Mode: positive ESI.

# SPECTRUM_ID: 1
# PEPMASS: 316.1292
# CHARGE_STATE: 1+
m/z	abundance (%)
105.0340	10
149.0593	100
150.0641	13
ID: Formula only (level 4): C16H17N3O4, [M+H]+. Retention 11.7 min.
Assigned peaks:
149.0593 C9H9O2+
105.0340 C7H5O+

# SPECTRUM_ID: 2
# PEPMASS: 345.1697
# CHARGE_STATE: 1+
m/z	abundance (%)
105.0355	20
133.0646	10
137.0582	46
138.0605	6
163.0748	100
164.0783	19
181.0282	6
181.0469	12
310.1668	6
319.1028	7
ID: The ion is C20H25O5+. Confidence 1.00. Retention 2.8 min.
Assigned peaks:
163.0748 C10H11O2+
133.0646 C9H9O+

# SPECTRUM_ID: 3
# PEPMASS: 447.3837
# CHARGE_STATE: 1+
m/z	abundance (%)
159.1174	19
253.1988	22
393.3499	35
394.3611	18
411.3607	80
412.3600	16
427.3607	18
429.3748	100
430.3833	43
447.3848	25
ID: The ion is C29H51O3+. Confidence 0.97. Retention 7.5 min.
Assigned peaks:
447.3848 C29H51O3+ precursor
429.3748 C29H49O2+
411.3607 C29H47O+
394.3611 C29H46+•
393.3499 C29H45+
159.1174 C12H15+

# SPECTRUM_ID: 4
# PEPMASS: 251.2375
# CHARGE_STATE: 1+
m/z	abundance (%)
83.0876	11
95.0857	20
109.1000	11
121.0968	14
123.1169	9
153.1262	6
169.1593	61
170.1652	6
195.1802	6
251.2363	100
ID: The ion is C17H31O+. Confidence 0.93. Retention 6.3 min.
Assigned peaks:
251.2363 C17H31O+ precursor
169.1593 C11H21O+
123.1169 C9H15+
95.0857 C7H11+
Possible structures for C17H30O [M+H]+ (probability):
12-(2-Cyclopenten-1-yl)-2-dodecanone, CC(=O)CCCCCCCCCCC1C=CCC1, p=0.06
6R,7S-epoxy-3Z,9Z-heptadecadiene, CCC=CCC1OC1CC=CCCCCCCC, p=0.05
not listed, p=0.89

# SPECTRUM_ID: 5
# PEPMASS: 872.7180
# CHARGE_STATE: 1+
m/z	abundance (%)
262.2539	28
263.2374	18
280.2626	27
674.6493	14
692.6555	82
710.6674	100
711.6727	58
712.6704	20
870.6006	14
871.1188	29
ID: C50H98NO10+; most likely C50H97NO10 as [M+H]+. No structure assigned. Class: Sphingolipids. Confidence 0.93. Retention 9.3 min.
Assigned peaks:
710.6674 C44H88NO5+
692.6555 C44H86NO4+
280.2626 C18H34NO+
263.2374 C18H31O+
262.2539 C18H32N+

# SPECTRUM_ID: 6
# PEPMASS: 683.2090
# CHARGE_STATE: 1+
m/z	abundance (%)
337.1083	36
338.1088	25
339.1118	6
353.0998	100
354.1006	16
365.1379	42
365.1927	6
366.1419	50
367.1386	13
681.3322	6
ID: The ion is C36H36NaO12+. Confidence 0.94. Retention 4.5 min.
Assigned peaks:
367.1386 C18H23O8+
353.0998 C18H18NaO6+
338.1088 C27H14+•
337.1083 C20H17O5+

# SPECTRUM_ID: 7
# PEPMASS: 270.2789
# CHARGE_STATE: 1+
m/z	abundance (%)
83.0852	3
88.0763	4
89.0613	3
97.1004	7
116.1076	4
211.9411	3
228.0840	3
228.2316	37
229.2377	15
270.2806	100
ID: C17H36NO+; most likely C17H35NO as [M+H]+. No structure assigned. Class: Fatty Acyls. Confidence 0.95. Retention 7.2 min.
Assigned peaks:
270.2806 C17H36NO+ precursor
228.2316 C14H30NO+
116.1076 C6H14NO+
97.1004 C7H13+
88.0763 C4H10NO+
83.0852 C6H11+

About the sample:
MS platform: maXis
Study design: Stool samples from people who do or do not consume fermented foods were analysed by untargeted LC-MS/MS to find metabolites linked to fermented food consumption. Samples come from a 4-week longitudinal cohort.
Run type: blank
Dataset: Danone fermentation study
MassIVE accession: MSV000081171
